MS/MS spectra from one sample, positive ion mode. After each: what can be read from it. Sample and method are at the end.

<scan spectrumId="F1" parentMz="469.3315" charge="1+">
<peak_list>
  <p mz="119.086" intensity="100" assignment="C9H11+"/>
  <p mz="121.101" intensity="88"/>
  <p mz="201.164" intensity="81"/>
  <p mz="187.148" intensity="78" assignment="C14H19+"/>
  <p mz="133.101" intensity="74" assignment="C10H13+"/>
  <p mz="107.086" intensity="73" assignment="C8H11+"/>
  <p mz="95.086" intensity="69" assignment="C7H11+"/>
  <p mz="173.132" intensity="59" assignment="C13H17+"/>
  <p mz="145.101" intensity="55" assignment="C11H13+"/>
  <p mz="159.117" intensity="54" assignment="C12H15+"/>
  <p mz="185.132" intensity="54"/>
  <p mz="199.148" intensity="48" assignment="C15H19+"/>
  <p mz="109.101" intensity="47" assignment="C8H13+"/>
  <p mz="203.143" intensity="46"/>
  <p mz="175.148" intensity="45" assignment="C13H19+"/>
  <p mz="105.070" intensity="43" assignment="C8H9+"/>
  <p mz="213.163" intensity="42"/>
  <p mz="161.132" intensity="40" assignment="C12H17+"/>
</peak_list>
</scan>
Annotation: Level 3: C30H44O4 | [M+H]+ | CC1(C(=O)O)CCC2(C)CCC3(C)C(=C2C1)CC(=O)C1C2(C)CCC(=O)C(C)(C)C2CCC13C or isomer. Retention 236 s.

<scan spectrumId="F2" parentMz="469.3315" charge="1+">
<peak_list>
  <p mz="119.086" intensity="100" assignment="C9H11+"/>
  <p mz="121.101" intensity="83"/>
  <p mz="201.164" intensity="79"/>
  <p mz="133.101" intensity="73" assignment="C10H13+"/>
  <p mz="107.086" intensity="71" assignment="C8H11+"/>
  <p mz="95.086" intensity="70" assignment="C7H11+"/>
  <p mz="187.148" intensity="68" assignment="C14H19+"/>
  <p mz="185.132" intensity="62"/>
  <p mz="159.117" intensity="54" assignment="C12H15+"/>
  <p mz="145.101" intensity="53" assignment="C11H13+"/>
  <p mz="109.101" intensity="51" assignment="C8H13+"/>
  <p mz="173.132" intensity="49" assignment="C13H17+"/>
  <p mz="81.070" intensity="48" assignment="C6H9+"/>
  <p mz="203.143" intensity="45"/>
  <p mz="175.148" intensity="44" assignment="C13H19+"/>
  <p mz="199.148" intensity="41" assignment="C15H19+"/>
  <p mz="123.117" intensity="40" assignment="C9H15+"/>
  <p mz="105.070" intensity="39" assignment="C8H9+"/>
</peak_list>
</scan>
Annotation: C30H44O4, [M+H]+: CC1(C(=O)O)CCC2(C)CCC3(C)C(=C2C1)CC(=O)C1C2(C)CCC(=O)C(C)(C)C2CCC13C or an isomer (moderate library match). Retention 237 s.

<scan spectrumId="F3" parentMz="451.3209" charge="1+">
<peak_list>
  <p mz="119.086" intensity="100" assignment="C9H11+"/>
  <p mz="201.164" intensity="95" assignment="C15H21+"/>
  <p mz="107.086" intensity="92" assignment="C8H11+"/>
  <p mz="173.132" intensity="79" assignment="C13H17+"/>
  <p mz="199.148" intensity="78" assignment="C15H19+"/>
  <p mz="133.101" intensity="75" assignment="C10H13+"/>
  <p mz="187.148" intensity="74" assignment="C14H19+"/>
  <p mz="121.101" intensity="73"/>
  <p mz="175.148" intensity="71" assignment="C13H19+"/>
  <p mz="145.101" intensity="70" assignment="C11H13+"/>
  <p mz="95.086" intensity="70"/>
  <p mz="159.117" intensity="60" assignment="C12H15+"/>
  <p mz="213.164" intensity="58" assignment="C16H21+"/>
  <p mz="109.101" intensity="53"/>
  <p mz="147.117" intensity="49" assignment="C11H15+"/>
  <p mz="161.132" intensity="47" assignment="C12H17+"/>
  <p mz="105.070" intensity="45"/>
  <p mz="405.315" intensity="44" assignment="C29H41O+ (CH2O2 lost)"/>
</peak_list>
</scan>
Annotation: Level 3: C30H42O3 | [M+H]+ | Dysolenticin B or isomer | CC(C)=CC1C=C(C2CCC3(C)C4=CCC5C(C)(C)C(=O)CCC5(C)C4CCC23C)C(=O)O1. Compound class: Lipids and lipid-like molecules / Prenol lipids. Retention 237 s.

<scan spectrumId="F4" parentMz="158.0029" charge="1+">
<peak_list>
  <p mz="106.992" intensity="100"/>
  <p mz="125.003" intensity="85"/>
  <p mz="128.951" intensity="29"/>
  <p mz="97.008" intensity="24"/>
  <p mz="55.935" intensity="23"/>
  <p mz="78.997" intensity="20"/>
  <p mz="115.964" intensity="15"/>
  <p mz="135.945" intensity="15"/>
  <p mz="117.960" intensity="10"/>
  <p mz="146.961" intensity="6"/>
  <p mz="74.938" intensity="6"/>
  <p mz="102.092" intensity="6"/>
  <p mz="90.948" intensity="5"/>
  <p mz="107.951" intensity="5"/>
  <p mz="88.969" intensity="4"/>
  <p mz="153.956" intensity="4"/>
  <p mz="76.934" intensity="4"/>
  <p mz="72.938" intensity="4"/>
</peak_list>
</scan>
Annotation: Unassigned. Retention 244 s.

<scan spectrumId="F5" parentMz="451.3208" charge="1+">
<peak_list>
  <p mz="119.086" intensity="100" assignment="C9H11+"/>
  <p mz="187.148" intensity="98" assignment="C14H19+"/>
  <p mz="107.086" intensity="85" assignment="C8H11+"/>
  <p mz="133.101" intensity="82" assignment="C10H13+"/>
  <p mz="145.101" intensity="82" assignment="C11H13+"/>
  <p mz="95.086" intensity="79"/>
  <p mz="121.101" intensity="77"/>
  <p mz="175.148" intensity="68" assignment="C13H19+"/>
  <p mz="201.164" intensity="67" assignment="C15H21+"/>
  <p mz="159.117" intensity="63" assignment="C12H15+"/>
  <p mz="405.315" intensity="61" assignment="C29H41O+ (CH2O2 lost)"/>
  <p mz="199.148" intensity="59" assignment="C15H19+"/>
  <p mz="173.132" intensity="55" assignment="C13H17+"/>
  <p mz="157.101" intensity="53" assignment="C12H13+"/>
  <p mz="147.117" intensity="52" assignment="C11H15+"/>
  <p mz="189.164" intensity="50" assignment="C14H21+"/>
  <p mz="81.070" intensity="49"/>
  <p mz="93.070" intensity="47"/>
</peak_list>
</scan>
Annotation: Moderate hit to Dysolenticin B, O=C1CCC2(C)C3CCC4(C)C(C5=CC(C=C(C)C)OC5=O)CCC4(C)C3=CCC2C1(C)C; C30H42O3 as [M+H]+. The formula is firmer than the structure. (Prenol lipids). Retention 247 s.

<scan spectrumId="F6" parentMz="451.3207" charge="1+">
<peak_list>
  <p mz="119.086" intensity="100" assignment="C9H11+"/>
  <p mz="95.086" intensity="75"/>
  <p mz="107.086" intensity="73" assignment="C8H11+"/>
  <p mz="187.148" intensity="73" assignment="C14H19+"/>
  <p mz="145.101" intensity="65" assignment="C11H13+"/>
  <p mz="133.101" intensity="62" assignment="C10H13+"/>
  <p mz="201.164" intensity="61" assignment="C15H21+"/>
  <p mz="121.101" intensity="60"/>
  <p mz="175.148" intensity="57" assignment="C13H19+"/>
  <p mz="159.117" intensity="55" assignment="C12H15+"/>
  <p mz="147.117" intensity="52" assignment="C11H15+"/>
  <p mz="173.132" intensity="52" assignment="C13H17+"/>
  <p mz="189.164" intensity="52" assignment="C14H21+"/>
  <p mz="81.070" intensity="41"/>
  <p mz="405.315" intensity="41" assignment="C29H41O+ (CH2O2 lost)"/>
  <p mz="199.148" intensity="40" assignment="C15H19+"/>
  <p mz="109.101" intensity="40"/>
  <p mz="161.132" intensity="35" assignment="C12H17+"/>
</peak_list>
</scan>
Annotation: Formula C30H42O3, ion [M+H]+. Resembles Dysolenticin B (CC(C)=CC1C=C(C2CCC3(C)C4=CCC5C(C)(C)C(=O)CCC5(C)C4CCC23C)C(=O)O1) but not peak for peak; possibly an isomer. Retention 247 s.

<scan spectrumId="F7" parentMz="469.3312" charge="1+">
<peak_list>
  <p mz="189.164" intensity="100" assignment="C14H21+"/>
  <p mz="119.086" intensity="85" assignment="C9H11+"/>
  <p mz="95.086" intensity="76" assignment="C7H11+"/>
  <p mz="175.148" intensity="72" assignment="C13H19+"/>
  <p mz="107.086" intensity="65" assignment="C8H11+"/>
  <p mz="187.148" intensity="60" assignment="C14H19+"/>
  <p mz="145.101" intensity="53" assignment="C11H13+"/>
  <p mz="159.117" intensity="53" assignment="C12H15+"/>
  <p mz="133.101" intensity="53" assignment="C10H13+"/>
  <p mz="121.101" intensity="52"/>
  <p mz="201.164" intensity="50"/>
  <p mz="199.148" intensity="48" assignment="C15H19+"/>
  <p mz="109.101" intensity="43" assignment="C8H13+"/>
  <p mz="147.117" intensity="42" assignment="C11H15+"/>
  <p mz="203.180" intensity="38"/>
  <p mz="93.070" intensity="37" assignment="C7H9+"/>
  <p mz="177.164" intensity="37" assignment="C13H21+"/>
  <p mz="173.132" intensity="36" assignment="C13H17+"/>
</peak_list>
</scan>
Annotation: Level 3: C30H44O4 | [M+H]+ | CC1(C(=O)O)CCC2(C)CCC3(C)C(=C2C1)CC(=O)C1C2(C)CCC(=O)C(C)(C)C2CCC13C or isomer. Retention 248 s.

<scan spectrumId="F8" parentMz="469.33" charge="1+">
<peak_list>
  <p mz="119.086" intensity="100" assignment="C9H11+"/>
  <p mz="189.164" intensity="85" assignment="C14H21+"/>
  <p mz="95.086" intensity="85" assignment="C7H11+"/>
  <p mz="121.101" intensity="78"/>
  <p mz="201.164" intensity="77"/>
  <p mz="133.101" intensity="77" assignment="C10H13+"/>
  <p mz="187.148" intensity="76" assignment="C14H19+"/>
  <p mz="107.086" intensity="76" assignment="C8H11+"/>
  <p mz="161.132" intensity="66" assignment="C12H17+"/>
  <p mz="199.148" intensity="64" assignment="C15H19+"/>
  <p mz="159.117" intensity="63" assignment="C12H15+"/>
  <p mz="109.102" intensity="59" assignment="C8H13+"/>
  <p mz="147.117" intensity="57" assignment="C11H15+"/>
  <p mz="145.101" intensity="56" assignment="C11H13+"/>
  <p mz="105.070" intensity="56" assignment="C8H9+"/>
  <p mz="173.132" intensity="53" assignment="C13H17+"/>
  <p mz="93.070" intensity="51" assignment="C7H9+"/>
  <p mz="157.101" intensity="48" assignment="C12H13+"/>
</peak_list>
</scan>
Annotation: Level 3: C30H44O4 | [M+H]+ | CC1(C(=O)O)CCC2(C)CCC3(C)C(=C2C1)CC(=O)C1C2(C)CCC(=O)C(C)(C)C2CCC13C or isomer. Retention 257 s.

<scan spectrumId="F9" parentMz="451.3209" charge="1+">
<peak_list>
  <p mz="119.086" intensity="100" assignment="C9H11+"/>
  <p mz="107.086" intensity="97" assignment="C8H11+"/>
  <p mz="201.164" intensity="92" assignment="C15H21+"/>
  <p mz="121.102" intensity="87"/>
  <p mz="95.086" intensity="80"/>
  <p mz="159.117" intensity="76" assignment="C12H15+"/>
  <p mz="187.148" intensity="76" assignment="C14H19+"/>
  <p mz="133.101" intensity="68" assignment="C10H13+"/>
  <p mz="81.070" intensity="67"/>
  <p mz="173.132" intensity="67" assignment="C13H17+"/>
  <p mz="145.101" intensity="62" assignment="C11H13+"/>
  <p mz="64.017" intensity="61"/>
  <p mz="213.163" intensity="58" assignment="C16H21+"/>
  <p mz="109.101" intensity="57"/>
  <p mz="147.117" intensity="49" assignment="C11H15+"/>
  <p mz="93.070" intensity="48"/>
  <p mz="105.070" intensity="47"/>
  <p mz="189.164" intensity="46" assignment="C14H21+"/>
</peak_list>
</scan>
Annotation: [M+H]+ of C30H42O3. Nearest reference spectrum Dysolenticin B, C1=C2C(CCC3(C)C(C4=CC(C=C(C)C)OC4=O)CCC23C)C2(C)CCC(=O)C(C)(C)C2C1; the fit is partial, so an isomer is as likely. Belongs to Lipids and lipid-like molecules / Prenol lipids. Retention 257 s.

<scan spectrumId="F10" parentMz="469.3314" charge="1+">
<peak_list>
  <p mz="95.086" intensity="100" assignment="C7H11+"/>
  <p mz="119.086" intensity="94" assignment="C9H11+"/>
  <p mz="121.101" intensity="88"/>
  <p mz="187.148" intensity="87" assignment="C14H19+"/>
  <p mz="107.086" intensity="76" assignment="C8H11+"/>
  <p mz="133.101" intensity="73" assignment="C10H13+"/>
  <p mz="189.164" intensity="70" assignment="C14H21+"/>
  <p mz="161.132" intensity="60" assignment="C12H17+"/>
  <p mz="147.117" intensity="58" assignment="C11H15+"/>
  <p mz="105.070" intensity="54" assignment="C8H9+"/>
  <p mz="159.117" intensity="53" assignment="C12H15+"/>
  <p mz="201.164" intensity="51"/>
  <p mz="145.101" intensity="50" assignment="C11H13+"/>
  <p mz="81.070" intensity="50" assignment="C6H9+"/>
  <p mz="111.081" intensity="49"/>
  <p mz="175.148" intensity="49" assignment="C13H19+"/>
  <p mz="93.070" intensity="47" assignment="C7H9+"/>
  <p mz="173.132" intensity="43" assignment="C13H17+"/>
</peak_list>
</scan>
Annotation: [M+H]+ of C30H44O4; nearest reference CC1(C(=O)O)CCC2(C)CCC3(C)C(=C2C1)CC(=O)C1C2(C)CCC(=O)C(C)(C)C2CCC13C, or a close isomer. Retention 257 s.

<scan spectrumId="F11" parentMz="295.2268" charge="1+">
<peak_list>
  <p mz="81.070" intensity="100" assignment="C6H9+"/>
  <p mz="121.101" intensity="77"/>
  <p mz="95.086" intensity="76" assignment="C7H11+"/>
  <p mz="93.070" intensity="61" assignment="C7H9+"/>
  <p mz="67.055" intensity="57" assignment="C5H7+"/>
  <p mz="83.086" intensity="56" assignment="C6H11+"/>
  <p mz="107.086" intensity="48" assignment="C8H11+"/>
  <p mz="135.117" intensity="39" assignment="C10H15+"/>
  <p mz="69.070" intensity="37" assignment="C5H9+"/>
  <p mz="109.101" intensity="36" assignment="C8H13+"/>
  <p mz="79.055" intensity="34" assignment="C6H7+"/>
  <p mz="147.117" intensity="26" assignment="C11H15+"/>
  <p mz="149.132" intensity="26" assignment="C11H17+"/>
  <p mz="234.988" intensity="26"/>
  <p mz="91.055" intensity="25" assignment="C7H7+"/>
  <p mz="123.117" intensity="24" assignment="C9H15+"/>
  <p mz="133.101" intensity="23" assignment="C10H13+"/>
  <p mz="55.055" intensity="23" assignment="C4H7+"/>
</peak_list>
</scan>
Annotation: Level 3: C18H30O3 | [M+H]+ | FA 18:3;O or isomer. Retention 258 s.

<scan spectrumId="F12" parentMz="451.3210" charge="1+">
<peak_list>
  <p mz="119.086" intensity="100" assignment="C9H11+"/>
  <p mz="187.148" intensity="92" assignment="C14H19+"/>
  <p mz="145.101" intensity="80" assignment="C11H13+"/>
  <p mz="107.086" intensity="79" assignment="C8H11+"/>
  <p mz="175.148" intensity="75" assignment="C13H19+"/>
  <p mz="95.086" intensity="68"/>
  <p mz="159.117" intensity="63" assignment="C12H15+"/>
  <p mz="121.101" intensity="63"/>
  <p mz="201.164" intensity="59" assignment="C15H21+"/>
  <p mz="133.101" intensity="55" assignment="C10H13+"/>
  <p mz="109.101" intensity="54"/>
  <p mz="147.117" intensity="46" assignment="C11H15+"/>
  <p mz="105.070" intensity="44"/>
  <p mz="189.164" intensity="42" assignment="C14H21+"/>
  <p mz="173.132" intensity="41" assignment="C13H17+"/>
  <p mz="199.148" intensity="41" assignment="C15H19+"/>
  <p mz="135.117" intensity="40" assignment="C10H15+"/>
  <p mz="93.070" intensity="40"/>
</peak_list>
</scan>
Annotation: Formula C30H42O3, ion [M+H]+. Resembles Dysolenticin B (CC(C)=CC1C=C(C2CCC3(C)C4=CCC5C(C)(C)C(=O)CCC5(C)C4CCC23C)C(=O)O1) but not peak for peak; possibly an isomer. Compound class: Lipids and lipid-like molecules > Prenol lipids. Retention 270 s.

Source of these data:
Source: Euphorbiaceae
MS platform: Q-Exactive Plus
Preparation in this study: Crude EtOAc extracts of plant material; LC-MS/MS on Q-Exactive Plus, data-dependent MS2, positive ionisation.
Material: plant crude extract
Setting: New Caledonia
Method: Q-Exactive Plus, ddMS2, positive mode
Extract: ethyl acetate
Dataset: New Caledonian Euphorbiaceae part2
MassIVE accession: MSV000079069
